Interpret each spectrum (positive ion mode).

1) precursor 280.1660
strong (>30%): 280.166 [C14H22N3O3+ precursor] 163.123 [C10H15N2+]
medium (5-30%): 262.155 [C14H20N3O2+ (H2O lost)] 180.150 [C10H18N3+] 164.127
weak (<5%): 263.066 224.140 [C11H18N3O2+ (C3H4O lost)]
ID: C14H22N3O3+; most likely C14H21N3O3 as [M+H]+. No structure assigned. Elutes at 143 s.

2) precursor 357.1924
strong (>30%): 357.193 [C19H25N4O3+ precursor] 228.135 [C10H18N3O3+] 130.065 [C9H8N+]
medium (5-30%): 315.182 [C17H23N4O2+ (C2H2O lost)] 298.156 [C17H20N3O2+ (C2H5NO lost)] 226.119 [C10H16N3O3+] 188.140 [C8H18N3O2+] 186.124 [C8H16N3O2+] 170.060 [C11H8NO+] 169.097 [C8H13N2O2+] 167.082 [C8H11N2O2+] 126.092 [C7H12NO+]
weak (<5%): 340.167 339.182 316.186 299.159 297.172 [C17H21N4O+ (C2H4O2 lost)] 229.138 184.108 132.081 131.069
ID: C19H25N4O3+; most likely C19H24N4O3 as [M+H]+. No structure assigned. Elutes at 143 s.
Possible structures for C19H24N4O3 [M+H]+ (probability): 16% CC(=O)NCCCCC1NC(=O)C(Cc2c[nH]c3ccccc23)NC1=O (in silico) | 84% none of these

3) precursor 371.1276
strong (>30%): 266.085 [C13H16NO3S+] 252.069 [C12H14NO3S+] 234.059 [C12H12NO2S+] 207.048 [C11H11O2S+]
medium (5-30%): 371.127 [C16H23N2O6S+ precursor] 353.117 [C16H21N2O5S+ (H2O lost)] 329.117 [C14H21N2O5S+ (C2H2O lost)] 312.091 [C14H18NO5S+ (C2H5NO lost)] 309.145 [C15H21N2O5+ (CH2OS lost)] 294.080 [C14H16NO4S+ (C2H7NO2 lost)] 293.096 [C14H17N2O3S+ (C2H6O3 lost)] 275.085 [C14H15N2O2S+ (C2H8O4 lost)] 267.089 242.085 [C11H16NO3S+] 240.069 [C11H14NO3S+] 224.074 [C11H14NO2S+] 200.074 [C9H14NO2S+] 198.059 [C9H12NO2S+] 192.048 [C10H10NOS+] 174.038 [C10H8NS+] 165.079 130.050 [C5H8NO3+]
ID: C16H23N2O6S+; most likely C16H22N2O6S as [M+H]+. No structure assigned. Class: Carboxylic acids and derivatives. Elutes at 153 s.

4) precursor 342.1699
strong (>30%): 342.170 [C20H24NO4+ precursor] 297.135 [C18H19NO3+•] 211.076 [C14H11O2+] 183.081 [C13H11O+]
medium (5-30%): 298.119 [C18H18O4+•] 296.164 [C19H22NO2+ (CH2O2 lost)] 280.109 [C18H16O3+•] 279.123 262.098 227.080 213.091 [C14H13O2+] 212.079 211.144 188.071 [C11H10NO2+] 185.097 [C13H13O+] 183.150 169.065 [C12H9O+] 130.065 [C9H8N+] 116.071 [C5H10NO2+]
weak (<5%): 214.053 184.084 159.081 [C11H11O+]
ID: Ion formula C20H24NO4+; adduct and structure open. Elutes at 158 s.

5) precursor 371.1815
strong (>30%): 353.171 [C17H25N2O6+ (H2O lost)] 325.176 [C16H25N2O5+ (CH2O2 lost)] 283.166 [C14H23N2O4+ (C3H4O3 lost)] 225.160 [C12H21N2O2+] 206.118 [C12H16NO2+] 165.091 [C10H13O2+] 164.107 [C10H14NO+] 147.081 [C10H11O+] 112.076 [C6H10NO+]
medium (5-30%): 371.182 [C17H27N2O7+ precursor] 307.165 [C16H23N2O4+ (CH2O2 + H2O lost)] 265.155 [C14H21N2O3+] 253.155 [C13H21N2O3+] 252.123 [C13H18NO4+] 234.113 [C13H16NO3+] 226.164 224.128 [C12H18NO3+] 210.113 [C11H16NO3+] 182.118 [C10H16NO2+] 179.154 [C11H19N2+] 128.071 [C6H10NO2+] 102.055 [C4H8NO2+]
ID: C17H27N2O7+; most likely C17H26N2O7 as [M+H]+. No structure assigned. Elutes at 161 s.

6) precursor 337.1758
strong (>30%): 291.171 [C16H23N2O3+ (CH2O2 lost)] 165.091 [C10H13O2+] 164.107 [C10H14NO+] 147.081 [C10H11O+] 128.071 [C6H10NO2+]
medium (5-30%): 337.177 [C17H25N2O5+ precursor] 292.174 274.144 [C16H20NO3+ (CH5NO2 lost)] 210.113 [C11H16NO3+] 182.118 [C10H16NO2+] 165.110 148.112 [C10H14N+] 129.070 [C10H9+] 119.086 [C9H11+]
weak (<5%): 320.150 [C17H22NO5+ (NH3 lost)] 273.160 256.133 192.102 [C11H14NO2+] 144.102 121.065 [C8H9O+] 114.055 110.060
ID: C17H25N2O5+; most likely C17H24N2O5 as [M+H]+. No structure assigned. Class: Carboxylic acids and derivatives. Elutes at 164 s.

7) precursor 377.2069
strong (>30%): 218.118 [C13H16NO2+]
medium (5-30%): 377.208 [C20H29N2O5+ precursor] 331.202 [C19H27N2O3+ (CH2O2 lost)] 219.122 200.107 [C13H14NO+]
weak (<5%): 313.192 244.096 177.087 [C6H13N2O4+] 172.112 141.102 133.065 131.082
ID: C20H29N2O5+; most likely C20H28N2O5 as [M+H]+. No structure assigned. Class: Carboxylic acids and derivatives. Elutes at 166 s.

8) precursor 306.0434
strong (>30%): 288.033 [C14H10NO4S+ (H2O lost)] 244.043 [C13H10NO2S+ (CH2O3 lost)] 242.027 [C13H8NO2S+ (CH2O2 + H2O lost)]
medium (5-30%): 271.006 243.035 [C13H9NO2S+•] 222.969 174.067 146.027
weak (<5%): 306.043 [C14H12NO5S+ precursor] 289.036 270.023 263.996 257.069 245.047 227.017 211.063 210.055 191.016 160.040
ID: C14H12NO5S+; most likely C14H11NO5S as [M+H]+. No structure assigned. Elutes at 174 s.

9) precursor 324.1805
strong (>30%): 260.165 [C16H22NO2+ (CH2O2 + H2O lost)] 242.154 [C16H20NO+ (CH6O4 lost)] 128.071 [C6H10NO2+] 121.065 [C8H9O+]
medium (5-30%): 306.170 [C17H24NO4+ (H2O lost)] 288.159 [C17H22NO3+ (2 H2O lost)] 278.176 [C16H24NO3+ (CH2O2 lost)] 245.129 225.128 [C16H17O+ (CH9NO4 lost)] 216.175 [C15H22N+] 197.133 [C15H17+] 186.113 [C9H16NO3+] 168.102 [C9H14NO2+] 140.107 [C8H14NO+] 133.101 [C10H13+] 133.065 [C9H9O+] 131.086 [C10H11+] 122.097 [C8H12N+] 117.070 [C9H9+] 114.055 [C5H8NO2+] 107.049 [C7H7O+] 105.070 [C8H9+]
ID: C17H26NO5+; most likely C17H25NO5 as [M+H]+. No structure assigned. Elutes at 178 s.

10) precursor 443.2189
strong (>30%): 222.113 [C12H16NO3+] 204.102 [C12H14NO2+]
medium (5-30%): 282.102 [C21H14O+•] 205.106 105.070 [C8H9+]
weak (<5%): 223.117 198.045 122.097
ID: Ion formula C24H31N2O6+; adduct and structure open. Elutes at 184 s.

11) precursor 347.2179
strong (>30%): 177.087 [C6H13N2O4+] 131.082 [C5H11N2O2+]
medium (5-30%): 329.208 [C16H29N2O5+ (H2O lost)] 301.213 [C15H29N2O4+ (CH2O2 lost)] 283.202 [C15H27N2O3+ (CH2O2 + H2O lost)] 159.077 [C6H11N2O3+] 116.071 114.055 [C5H8NO2+] 113.071 [C5H9N2O+]
weak (<5%): 311.197 [C16H27N2O4+ (2 H2O lost)] 178.091 153.128 [C10H17O+] 135.117 [C10H15+] 132.102
ID: Level 3: related to the [M+H]+ ion of 3-hydroxydecanoyl threonine, CCCCCCCC(O)CC(=O)NC(C(=O)O)C(C)O, with +C2H3NO (+57.0215 Da). (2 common, 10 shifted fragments) Formula C16H30N2O6, [M+H]+. The formula is firmer than the structure. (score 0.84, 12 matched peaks). Elutes at 197 s.

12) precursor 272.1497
strong (>30%): 226.144 [C12H20NO3+ (CH2O2 lost)] 212.128 [C11H18NO3+ (C2H4O2 lost)] 208.134 [C12H18NO2+ (CH2O2 + H2O lost)] 166.123 [C10H16NO+] 149.096 [C10H13O+]
medium (5-30%): 254.139 [C13H20NO4+ (H2O lost)] 236.129 [C13H18NO3+ (2 H2O lost)] 230.139 [C11H20NO4+ (C2H2O lost)] 218.118 [C13H16NO2+ (3 H2O lost)] 209.137 194.118 [C11H16NO2+ (C2H6O3 lost)] 190.123 [C12H16NO+ (CH6O4 lost)] 184.134 [C10H18NO2+ (C3H4O3 lost)] 177.091 [C11H13O2+ (C2H9NO3 lost)] 167.126 167.107 [C10H15O2+] 148.112 [C10H14N+] 131.086 [C10H11+] 128.071 [C6H10NO2+] 121.101 [C9H13+]
weak (<5%): 256.134 249.092
ID: Ion formula C13H22NO5+; adduct and structure open. Class: Carboxylic acids and derivatives. Elutes at 199 s.

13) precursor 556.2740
strong (>30%): 556.275 [C26H39N5NaO7+ precursor] 513.269 [C25H38N4NaO6+ (HNCO lost)] 443.191 425.180 [C20H26N4NaO5+]
medium (5-30%): 540.250 539.248 [C26H36N4NaO7+ (NH3 lost)] 538.264 [C26H37N5NaO6+ (H2O lost)] 520.254 514.271 444.194 426.184 426.163 [C20H25N3NaO6+] 408.153 382.174 381.190 198.085 [C6H13N3NaO3+] 175.119 [C6H15N4O2+]
weak (<5%): 476.264 400.185 399.202 399.197 286.105
ID: C26H39N5NaO7+; most likely C26H39N5O7 as [M+Na]+. No structure assigned. Elutes at 205 s.

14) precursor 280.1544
strong (>30%): 234.149 [C14H20NO2+ (CH2O2 lost)] 216.139 [C14H18NO+ (CH2O2 + H2O lost)] 171.117 [C13H15+]
medium (5-30%): 262.144 [C15H20NO3+ (H2O lost)] 235.153 217.123 [C14H17O2+ (CH5NO2 lost)] 199.112 [C14H15O+ (CH7NO3 lost)] 188.144 [C13H18N+ (C2H4O4 lost)] 173.133 [C13H17+] 157.101 [C12H13+] 157.065 142.087 [C7H12NO2+] 133.065 [C9H9O+] 131.086 [C10H11+] 131.049 [C9H7O+] 129.070 [C10H9+] 128.071 [C6H10NO2+] 122.097 [C8H12N+] 114.055 [C5H8NO2+] 110.097 [C7H12N+] 107.049 [C7H7O+] 105.070 [C8H9+]
ID: Ion formula C15H22NO4+; adduct and structure open. Elutes at 205 s.

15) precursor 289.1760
strong (>30%): 177.087 [C6H13N2O4+] 131.082 [C5H11N2O2+]
medium (5-30%): 243.171 [C12H23N2O3+ (CH2O2 lost)] 159.077 [C6H11N2O3+] 116.071 [C5H10NO2+] 114.055 [C5H8NO2+] 113.071 [C5H9N2O+]
weak (<5%): 178.091 149.092 113.096 [C7H13O+]
ID: C13H25N2O5+; most likely C13H24N2O5 as [M+H]+. No structure assigned. Class: Carboxylic acids and derivatives. Elutes at 207 s.

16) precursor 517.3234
strong (>30%): 517.324 [C24H45N4O8+ precursor] 147.113 [C6H15N2O2+]
medium (5-30%): 377.208 353.208 [C18H29N2O5+] 325.213 [C17H29N2O4+] 297.218 [C16H29N2O3+] 218.118 [C13H16NO2+] 212.165 [C12H22NO2+] 130.087 [C6H12NO2+] 129.102 [C6H13N2O+] 113.071 [C5H9N2O+]
weak (<5%): 499.314 [C24H43N4O7+ (H2O lost)] 371.218 358.271 354.211 307.202 305.182 [C12H25N4O5+] 296.222 184.170 148.116 131.082 114.055
ID: C24H45N4O8+; most likely C24H44N4O8 as [M+H]+. No structure assigned. Class: Carboxylic acids and derivatives. Elutes at 207 s.

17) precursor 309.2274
strong (>30%): 117.091 [C6H13O2+]
medium (5-30%): 175.133 [C9H19O3+] 115.076 [C6H11O2+]
weak (<5%): 263.140 263.081 251.126 245.129 233.175 193.144 [C9H21O4+] 180.102 166.086 158.118 151.087 123.081 118.095 105.070
ID: C15H33O6+; most likely C15H32O6 as [M+H]+. No structure assigned. Class: Organooxygen compounds. Elutes at 208 s.
Possible structures for C15H32O6 [M+H]+ (probability): 19% PPG (5), CC(O)COC(C)COC(C)COC(C)COC(C)CO | 10% OCCCOCCCOCCCOCCCOCCCO | 8% CC(O)COCC(C)OC(C)COCC(C)OC(C)CO | 5% CC(O)COC(C)COCC(C)OCC(C)OCC(C)O | 3% CC(O)COCC(C)OCC(C)OCC(C)OCC(C)O (in silico) | 55% none of these

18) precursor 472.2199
strong (>30%): 313.130 [C16H17N4O3+] 296.103 [C16H14N3O3+] 284.103 [C15H14N3O3+]
medium (5-30%): 454.209 [C23H28N5O5+ (H2O lost)] 445.206 [C22H29N4O6+ (HCN lost)] 341.125 [C17H17N4O4+] 325.150 [C14H21N4O5+] 314.133 285.107 215.082 [C12H11N2O2+] 189.124 [C8H17N2O3+] 170.060 [C11H8NO+] 143.118 [C7H15N2O+] 132.102 [C6H14NO2+] 130.065 [C9H8N+]
weak (<5%): 342.130 318.145 [C16H20N3O4+] 242.093 239.082 [C14H11N2O2+] 187.087 159.092 [C10H11N2+] 116.071
ID: C23H30N5O6+; most likely C23H29N5O6 as [M+H]+. No structure assigned. Elutes at 214 s.

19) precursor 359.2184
strong (>30%): 177.087 [C6H13N2O4+] 131.082 [C5H11N2O2+] 113.071 [C5H9N2O+]
medium (5-30%): 359.218 [C17H31N2O6+ precursor] 342.055 341.208 [C17H29N2O5+ (H2O lost)] 313.213 [C16H29N2O4+ (CH2O2 lost)] 298.202 [C16H28NO4+ (CH3NO2 lost)] 295.202 [C16H27N2O3+ (CH2O2 + H2O lost)] 241.044 206.118 178.091 159.077 [C6H11N2O3+] 116.071 [C5H10NO2+] 115.087 [C5H11N2O+] 114.055 [C5H8NO2+]
weak (<5%): 325.213 313.122 297.218 [C16H29N2O3+ (CH2O3 lost)] 239.028 200.165 147.117 [C11H15+]
ID: C17H31N2O6+; most likely C17H30N2O6 as [M+H]+. No structure assigned. Class: Carboxylic acids and derivatives. Elutes at 215 s.

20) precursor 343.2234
strong (>30%): 177.087 [C6H13N2O4+] 131.082 [C5H11N2O2+]
medium (5-30%): 311.103 159.077 [C6H11N2O3+] 116.071 [C5H10NO2+] 114.055 [C5H8NO2+] 113.071 [C5H9N2O+]
weak (<5%): 297.218 [C16H29N2O3+ (CH2O2 lost)] 293.092 178.091 149.133 149.092
ID: C17H31N2O5+; most likely C17H30N2O5 as [M+H]+. No structure assigned. Class: Carboxylic acids and derivatives. Elutes at 218 s.

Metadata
Organism: Streptomyces sp.
Acquired on: Q Exactive
Study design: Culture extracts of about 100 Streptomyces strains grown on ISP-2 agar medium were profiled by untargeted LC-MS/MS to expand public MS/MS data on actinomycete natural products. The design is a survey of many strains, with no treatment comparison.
Run details: extract: methanol; medium: ISP-2 agar; material: culture extract; time: 14 days; method: C18 reversed phase, positive mode DDA, Q Exactive
Project: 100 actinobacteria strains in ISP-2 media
Tags: Streptomyces, Natural Products, Actinobacteria
Repository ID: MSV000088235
